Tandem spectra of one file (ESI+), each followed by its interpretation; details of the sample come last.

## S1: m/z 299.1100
strong (>30%): 213.0733 [C8H14NaO5+ (loss of C4H6O2)] 299.1103 [C12H20NaO7+ (precursor)]
medium (5-30%): 95.0860 [C7H11+] 119.0857 [C9H11+] 133.1015 [C10H13+] 147.0806 [C10H11O+] 195.0629 [C8H12NaO4+] 217.1228 235.1319 263.1267 281.0109 281.1359
weak (<5%): 93.0704 [C7H9+] 95.0496 [C6H7O+] 97.0648 [C6H9O+] 105.0702 [C8H9+] 107.0857 [C8H11+] 109.0651 [C7H9O+] 123.0807 [C8H11O+] 127.0363 [C4H8NaO3+] 139.0749 [C8H11O2+] 149.0961 [C10H13O+] 151.0751 [C9H11O2+] 161.0961 [C11H13O+] 175.1113 189.1275 203.1060 282.1378
Likely formula C12H20O7 ([M+Na]+, ion C12H20NaO7+). Elutes at 4.9 min.
Candidates for C12H20O7 [M+Na]+, with the chance of each: 3R-[3R-(3R-Hydroxybutyryloxy)-butyryloxy)buteric acid, CC(O)CC(=O)OC(C)CC(=O)OC(C)CC(=O)O 0.49 | something else 0.51

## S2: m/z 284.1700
strong (>30%): 89.0602 [C4H9O2+] 117.0549 [C5H9O3+] 133.0860 [C6H13O3+]
medium (5-30%): 161.0810 206.0808 239.1491 [C10H23O6+ (loss of CH3NO)] 266.1026 267.1446 [C11H23O7+ (loss of NH3)]
weak (<5%): 103.0393 [C4H7O3+] 103.0757 [C5H11O2+]
Likely formula C11H22O7 ([M+NH4]+, ion C11H26NO7+). Elutes at 3.3 min.
Candidates for C11H22O7 [M+NH4]+, with the chance of each: O=COCCOCCOCCOCCOCCO (in silico) 0.10 | COC(=O)COCCOCCOCCOCCO 0.04 | something else 0.86

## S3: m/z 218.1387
strong (>30%): 155.1067 [C9H15O2+ (loss of CH5NO2)]
medium (5-30%): 95.0860 [C7H11+] 97.0653 [C6H9O+] 113.0964 [C7H13O+] 115.0757 [C6H11O2+] 201.1121 [C10H17O4+ (loss of NH3)]
weak (<5%): 143.0703 [C7H11O3+ (loss of C3H9NO)]
The ion is C10H20NO4+. Elutes at 4.4 min.

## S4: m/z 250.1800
strong (>30%): 163.0754 [C10H11O2+ (loss of C5H13N)] 250.1803 [C15H24NO2+ (precursor)]
medium (5-30%): 129.0548 131.0492 [C9H7O+] 147.0652 151.0754 [C9H11O2+ (loss of C6H13N)] 219.1380 [C14H19O2+ (loss of CH5N)]
weak (<5%): 87.0447 [C4H7O2+] 101.0601 [C5H9O2+] 111.0444 [C6H7O2+] 137.0598 [C8H9O2+] 145.0648 165.0910 [C10H13O2+ (loss of C5H11N)] 177.0910 [C11H13O2+ (loss of C4H11N)] 187.1115 [C13H15O+ (loss of C2H9NO)] 204.1012 204.1372 221.1535 [C14H21O2+ (loss of CH3N)] 232.0973 232.1328
The ion is C15H24NO2+. Elutes at 4.2 min.

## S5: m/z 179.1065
strong (>30%): 107.0859 [C8H11+ (loss of C3H4O2)] 123.0806 [C8H11O+ (loss of C3H4O)] 133.1012 [C10H13+ (loss of CH2O2)] 161.0960 [C11H13O+ (loss of H2O)] 179.1063 [C11H15O2+ (precursor)]
medium (5-30%): 79.0549 [C6H7+] 81.0706 [C6H9+ (loss of C5H6O2)] 91.0547 [C7H7+ (loss of C4H8O2)] 93.0703 [C7H9+ (loss of C4H6O2)] 95.0496 [C6H7O+ (loss of C5H8O)] 95.0859 [C7H11+ (loss of C4H4O2)] 105.0703 [C8H9+ (loss of C3H6O2)] 109.0652 [C7H9O+ (loss of C4H6O)] 109.1014 [C8H13+ (loss of C3H2O2)] 119.0857 [C9H11+ (loss of C2H4O2)] 121.0651 [C8H9O+ (loss of C3H6O)] 121.1012 [C9H13+ (loss of C2H2O2)] 133.0650 [C9H9O+ (loss of C2H6O)] 135.1168 [C10H15+ (loss of CO2)] 137.0601 [C8H9O2+ (loss of C3H6)] 137.0963 [C9H13O+ (loss of C2H2O)] 137.1326 151.0749 [C9H11O2+ (loss of C2H4)] 151.1118 [C10H15O+ (loss of CO)] 161.0601
weak (<5%): 119.0491 [C8H7O+ (loss of C3H8O)] 135.0803 [C9H11O+ (loss of C2H4O)] 143.0849 [C11H11+ (loss of 2 H2O)]
The ion is C11H15O2+. Elutes at 4.9 min.

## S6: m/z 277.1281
strong (>30%): 87.0446 [C4H7O2+]
medium (5-30%): 105.0550 [C4H9O3+] 155.0703 [C8H11O3+] 173.0812 [C8H13O4+]
Likely formula C12H20O7 ([M+H]+, ion C12H21O7+). Elutes at 5.0 min.
Candidates, with the chance of each: 3R-[3R-(3R-Hydroxybutyryloxy)-butyryloxy)buteric acid, CC(O)CC(=O)OC(C)CC(=O)OC(C)CC(=O)O as [M+H]+ 0.43 | CC(O)CC(=O)OCC(O)C(O)COC(=O)CC(C)O as [M+H-H2O]+ 0.04 | something else 0.53

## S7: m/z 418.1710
strong (>30%): 273.1122 [C16H17O4+] 291.1231 [C16H19O5+] 301.1068 [C17H17O5+] 319.1177 [C17H19O6+ (loss of CH9NO4)] 337.1281 [C17H21O7+ (loss of CH7NO3)] 347.1126 [C18H19O7+ (loss of H9NO3)] 355.1389 [C17H23O8+ (loss of CH5NO2)] 365.1229 [C18H21O8+ (loss of 2 H2O + NH3)] 383.1339 [C18H23O9+ (loss of H2O + NH3)]
medium (5-30%): 109.0650 [C7H9O+] 167.0703 [C9H11O3+] 187.1114 [C13H15O+] 189.0908 [C12H13O2+] 215.1053 219.1017 [C13H15O3+] 231.1011 245.1170 [C15H17O3+] 259.0967 [C15H15O4+] 277.1068 [C15H17O5+] 305.1019 [C16H17O6+] 309.1331 [C16H21O6+] 319.1544 323.1124 [C16H19O7+ (loss of C2H9NO3)] 329.1018 [C18H17O6+ (loss of H11NO4)] 337.0905 347.1497 365.1602 401.1425
Likely formula C18H24O10 ([M+NH4]+, ion C18H28NO10+). Elutes at 3.8 min.

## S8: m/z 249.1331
strong (>30%): 87.0446 [C4H7O2+] 111.0444 [C6H7O2+] 115.0757 [C6H11O2+] 126.0915 129.0548 [C6H9O3+] 143.0704 [C7H11O3+] 155.0703 [C8H11O3+ (loss of C3H10O3)] 161.0810 [C7H13O4+ (loss of C4H8O2)] 173.0813 [C8H13O4+ (loss of C3H8O2)] 187.0968 [C9H15O4+ (loss of C2H6O2)] 217.1064 [C10H17O5+ (loss of CH4O)]
medium (5-30%): 83.0498 [C5H7O+] 97.0653 [C6H9O+] 105.0704 [C8H9+] 119.0858 [C9H11+] 124.0760 131.0856 [C10H11+] 133.1010 [C10H13+] 145.1006 157.1017 161.0962 175.1114 189.0887 189.1275 203.1063 231.0640 231.1000 231.1394
Likely formula C11H20O6 ([M+H]+, ion C11H21O6+). Elutes at 4.8 min.

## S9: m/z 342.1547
strong (>30%): 133.0861 [C6H13O3+] 261.1125 [C15H17O4+ (loss of CH7NO3)] 279.1227 [C15H19O5+ (loss of CH5NO2)] 289.1074 [C16H17O5+ (loss of 2 H2O + NH3)] 289.1433 307.1179 [C16H19O6+ (loss of H2O + NH3)] 307.1544 325.1288 [C16H21O7+ (loss of NH3)]
medium (5-30%): 75.0447 [C3H7O2+] 115.0756 [C6H11O2+] 117.0546 [C5H9O3+] 171.1173 [C13H15+] 173.0962 [C12H13O+] 191.1081 201.0910 [C13H13O2+] 215.1066 [C14H15O2+] 217.1223 [C14H17O2+] 219.1007 229.1547 233.1169 [C14H17O3+] 243.1016 [C15H15O3+ (loss of CH9NO4)] 247.0962 [C14H15O4+ (loss of C2H9NO3)] 261.1480 265.1077 [C14H17O5+ (loss of C2H7NO2)] 324.1448 [C16H22NO6+ (loss of H2O)] 325.1647 325.2204 342.1520 [C16H24NO7+ (precursor)]
The ion is C16H24NO7+. Elutes at 4.3 min.

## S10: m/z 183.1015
strong (>30%): 93.0704 [C7H9+ (loss of C3H6O3)] 95.0860 [C7H11+ (loss of C3H4O3)] 97.0652 [C6H9O+ (loss of C4H6O2)] 99.0445 [C5H7O2+ (loss of C5H8O)] 113.9640 123.0807 [C8H11O+ (loss of C2H4O2)] 125.0599 [C7H9O2+ (loss of C3H6O)] 137.0962 [C9H13O+ (loss of CH2O2)] 155.1066 [C9H15O2+ (loss of CO)] 165.0910 [C10H13O2+ (loss of H2O)] 183.1010 [C10H15O3+ (precursor)]
medium (5-30%): 81.0705 [C6H9+] 91.0547 [C7H7+ (loss of C3H8O3)] 95.0497 [C6H7O+ (loss of C4H8O2)] 105.0702 [C8H9+ (loss of C2H6O3)] 109.0652 [C7H9O+ (loss of C3H6O2)] 109.1015 [C8H13+ (loss of C2H2O3)] 119.0858 [C9H11+ (loss of CH2O2 + H2O)] 123.0444 [C7H7O2+ (loss of C3H8O)] 124.0760 127.0754 [C7H11O2+ (loss of C3H4O)] 131.9744 137.0600 [C8H9O2+ (loss of C2H6O)] 141.0910 [C8H13O2+ (loss of C2H2O)] 141.9585 147.0805 [C10H11O+ (loss of 2 H2O)] 165.0544 168.0603
The ion is C10H15O3+. Elutes at 3.2 min.

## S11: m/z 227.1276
strong (>30%): 125.0963 [C8H13O+] 227.1277 [C12H19O4+ (precursor)]
medium (5-30%): 79.0549 [C6H7+] 81.0705 [C6H9+] 93.0704 [C7H9+] 95.0861 [C7H11+] 97.1017 [C7H13+] 100.1125 105.0704 [C8H9+] 107.0858 [C8H11+] 109.0652 [C7H9O+] 109.1015 [C8H13+] 121.0650 [C8H9O+] 121.1014 [C9H13+] 123.0806 [C8H11O+] 135.0805 [C9H11O+ (loss of C3H8O3)] 137.1326 [C10H17+ (loss of C2H2O4)] 149.0961 [C10H13O+ (loss of C2H6O3)] 153.0910 [C9H13O2+ (loss of C3H6O2)] 163.1119 [C11H15O+ (loss of CH2O2 + H2O)] 167.0702 [C9H11O3+ (loss of C3H8O)] 171.1018 [C9H15O3+ (loss of C3H4O)] 181.0871 [C10H13O3+ (loss of C2H6O)] 181.1222 [C11H17O2+ (loss of CH2O2)] 189.1121 [C9H17O4+ (loss of C3H2)] 191.1069 [C12H15O2+ (loss of 2 H2O)] 199.1805 209.1165 [C12H17O3+ (loss of H2O)]
The ion is C12H19O4+. Elutes at 4.9 min.

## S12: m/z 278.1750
strong (>30%): 184.0884 [C13H12O+•] 215.1070 [C14H15O2+ (loss of C2H9NO)] 246.1490 [C15H20NO2+ (loss of CH4O)] 278.1750 [C16H24NO3+ (precursor)]
medium (5-30%): 200.0834 [C13H12O2+•] 203.1069 [C13H15O2+ (loss of C3H9NO)] 217.1223 [C14H17O2+ (loss of C2H7NO)] 244.1333 [C15H18NO2+ (loss of CH6O)] 246.1132
weak (<5%): 215.1289
Likely formula C16H23NO3 ([M+H]+, ion C16H24NO3+). Elutes at 4.0 min.

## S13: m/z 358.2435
strong (>30%): 89.0603 [C4H9O2+] 133.0860 [C6H13O3+] 323.1129
medium (5-30%): 87.0447 [C4H7O2+] 177.1124 [C8H17O4+] 189.0910 [C12H13O2+] 203.1065 217.0866 231.1016 235.0963 249.1125 259.0968 259.1331 277.1075 277.1436 283.1750 [C12H27O7+ (loss of C3H9NO)] 287.0918 287.1279 295.1174 305.1023 305.1386 323.1493 341.1236 341.1600 341.2172 [C15H33O8+ (loss of NH3)] 358.2392
weak (<5%): 173.0958 [C12H13O+] 263.0915
Likely formula C15H32O8 ([M+NH4]+, ion C15H36NO8+). Elutes at 3.7 min.
Candidates for C15H32O8 [M+NH4]+, with the chance of each: COCCOCCOCCOCCOCCOCCOCCO 0.08 | OCCCOCCOCCOCCOCCOCCOCCO 0.05 | something else 0.87

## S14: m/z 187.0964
strong (>30%): 95.0860 [C7H11+ (loss of C2H4O4)] 123.0807 [C8H11O+ (loss of CH2O2 + H2O)]
medium (5-30%): 79.0548 [C6H7+] 81.0705 [C6H9+] 88.1127 105.0703 [C8H9+ (loss of CH6O4)] 109.0652 [C7H9O+ (loss of C2H6O3)] 119.0859 141.0910 [C8H13O2+ (loss of CH2O2)] 151.0754 [C9H11O2+ (loss of 2 H2O)] 151.1118 169.0861 [C9H13O3+ (loss of H2O)] 172.0997 187.0989 [C9H15O4+ (precursor)]
weak (<5%): 101.0237 [C4H5O3+ (loss of C5H10O)] 107.0859 [C8H11+ (loss of CH4O4)] 109.1016 [C8H13+ (loss of CH2O4)] 127.0755 [C7H11O2+ (loss of C2H4O2)] 170.0397
The ion is C9H15O4+. Elutes at 4.0 min.

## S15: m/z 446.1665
strong (>30%): 87.0446 [C4H7O2+] 89.0603 [C4H9O2+] 103.0394 [C4H7O3+] 133.0860 [C6H13O3+]
medium (5-30%): 95.0496 [C6H7O+] 131.0704 [C6H11O3+] 147.0654 [C6H11O4+] 175.0967 [C8H15O4+] 177.1124 [C8H17O4+] 191.0918 [C8H15O5+] 301.1074 [C17H17O5+] 303.1232 [C17H19O5+] 319.1182 [C17H19O6+] 329.1014 [C18H17O6+] 329.1386 347.1125 [C18H19O7+ (loss of CH9NO4)] 347.1494 351.1072 [C17H19O8+ (loss of C2H9NO3)] 365.1227 [C18H21O8+ (loss of CH7NO3)] 365.1609 375.1036 375.1458 383.1331 [C18H23O9+ (loss of CH5NO2)] 393.1124 393.1558 411.1255 429.1331 429.2283
Likely formula C19H24O11 ([M+NH4]+, ion C19H28NO11+). Elutes at 3.7 min.

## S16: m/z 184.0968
strong (>30%): 124.0759 [C7H10NO+ (loss of C2H4O2)] 184.0970 [C9H14NO3+ (precursor)]
medium (5-30%): 110.0604 [C6H8NO+ (loss of C3H6O2)] 138.0914 [C8H12NO+ (loss of CH2O2)] 166.0859 [C9H12NO2+ (loss of H2O)]
weak (<5%): 96.0813 [C6H10N+ (loss of C3H4O3)] 122.0968 [C8H12N+ (loss of CH2O3)] 166.1226
The ion is C9H14NO3+. Elutes at 3.9 min.

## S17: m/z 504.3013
strong (>30%): 89.0603 [C4H9O2+] 133.0861 [C6H13O3+]
medium (5-30%): 87.0447 [C4H7O2+] 177.1123 [C8H17O4+] 205.1071 [C9H17O5+] 459.2804 [C20H43O11+ (loss of CH3NO)]
weak (<5%): 451.1568 487.2734
Likely formula C21H42O12 ([M+NH4]+, ion C21H46NO12+). Elutes at 4.6 min.
Candidates for C21H42O12 [M+NH4]+, with the chance of each: O=C(O)CCOCCOCCOCCOCCOCCOCCOCCOCCOCCO 0.15 | COC(=O)COCCOCCOCCOCCOCCOCCOCCOCCOCCO 0.07 | something else 0.78

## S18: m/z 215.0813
strong (>30%): 169.0759 [C11H9N2+ (loss of CH2O2)] 215.0815 [C12H11N2O2+ (precursor)]
Likely formula C12H10N2O2 ([M+H]+, ion C12H11N2O2+). Elutes at 3.3 min.
Candidates for C12H10N2O2 [M+H]+, with the chance of each: 4,9-dihydro-3H-pyrido[3,4-b]indole-3-carboxylic acid, O=C(O)C1Cc2c([nH]c3ccccc23)C=N1 0.18 | O=C(O)C1=C2N=c3ccccc3=C2CCN1 (in silico) 0.03 | something else 0.79

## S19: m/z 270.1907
strong (>30%): 89.0602 [C4H9O2+] 103.0757 [C5H11O2+ (piece *CCOCCOC)] 133.0860 [C6H13O3+] 253.1644 [C11H25O6+ (loss of NH3)]
medium (5-30%): 147.1015 [C7H15O3+ (piece *CCOCCOCCOC)] 177.1124 [C8H17O4+ (loss of C3H11NO2)] 210.1490 235.0959 252.0861 252.1211 253.1087
weak (<5%): 209.1382 [C9H21O5+ (loss of C2H7NO)] 224.0915 224.1638 234.1109
[M+NH4]+ of C11H24O6: 2,5,8,11,14-Pentaoxahexadecan-16-ol, COCCOCCOCCOCCOCCO. Likely class: Organooxygen compounds. Elutes at 3.3 min.
Candidates for C11H24O6 [M+NH4]+, with the chance of each: 2,5,8,11,14-Pentaoxahexadecan-16-ol, COCCOCCOCCOCCOCCO 0.92 | something else 0.08

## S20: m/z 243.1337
strong (>30%): 84.0450 [C4H6NO+] 86.0970 [C5H12N+] 132.1020 [C6H14NO2+] 197.1286 [C10H17N2O2+ (loss of CH2O2)]
medium (5-30%): 123.0807 129.0659 [C5H9N2O2+] 141.0657 151.0754 243.1346 [C11H19N2O4+ (precursor)]
weak (<5%): 130.0865 [C6H12NO2+] 179.0704
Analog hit: Pyroglutamylvaline | CC(C)C(NC(=O)C1CCC(=O)N1)C(=O)O | [M+H]+ | delta +14.0157 | +CH2. 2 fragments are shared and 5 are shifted. Formula C11H18N2O4, [M+H]+. The formula is firmer than the structure. Elutes at 3.6 min.

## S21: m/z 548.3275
strong (>30%): 89.0602 [C4H9O2+] 133.0860 [C6H13O3+]
medium (5-30%): 87.0446 [C4H7O2+] 117.0549 [C5H9O3+] 177.1122 [C8H17O4+] 205.1066 [C9H17O5+] 503.3075 [C22H47O12+ (loss of CH3NO)]
Likely formula C23H46O13 ([M+NH4]+, ion C23H50NO13+). Elutes at 4.9 min.
Candidates for C23H46O13 [M+NH4]+, with the chance of each: O=C(O)CCOCCOCCOCCOCCOCCOCCOCCOCCOCCOCCO 0.20 | COC(=O)COCCOCCOCCOCCOCCOCCOCCOCCOCCOCCO 0.12 | O=COCCOCCOCCOCCOCCOCCOCCOCCOCCOCCOCCO (in silico) 0.11 | something else 0.57

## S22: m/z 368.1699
strong (>30%): 287.1281 [C17H19O4+ (loss of CH7NO3)] 305.1385 [C17H21O5+ (loss of CH5NO2)] 315.1228 [C18H19O5+ (loss of 2 H2O + NH3)] 315.1595 333.1336 [C18H21O6+ (loss of H2O + NH3)] 333.1700 351.1438 [C18H23O7+ (loss of NH3)] 351.1818 368.1697 [C18H26NO7+ (precursor)]
medium (5-30%): 197.1327 [C15H17+] 199.1118 [C14H15O+] 213.1274 [C15H17O+] 217.1215 227.1071 [C15H15O2+] 229.1220 [C15H17O2+] 241.1225 [C16H17O2+] 243.1380 [C16H19O2+] 245.1175 [C15H17O3+] 259.1326 [C16H19O3+] 269.1181 [C17H17O3+ (loss of CH9NO4)] 269.1491 273.1127 [C16H17O4+ (loss of C2H9NO3)] 287.1641 291.1228 [C16H19O5+ (loss of C2H7NO2)] 297.1121 [C18H17O4+ (loss of H9NO3)] 304.1573 305.1748 350.1613
The ion is C18H26NO7+. Elutes at 4.9 min.

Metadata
Source given for the study: environmental samples
Mass spectrometer: Q Exactive
Sample: material: seawater dissolved organic matter; extract: solid phase extraction (PPL), methanol elution; depth (m): 11; setting: nearshore; method: C18 reverse phase, Q Exactive
Study: DOM samples from Aruba 2019
Keywords: dissolved organic matter
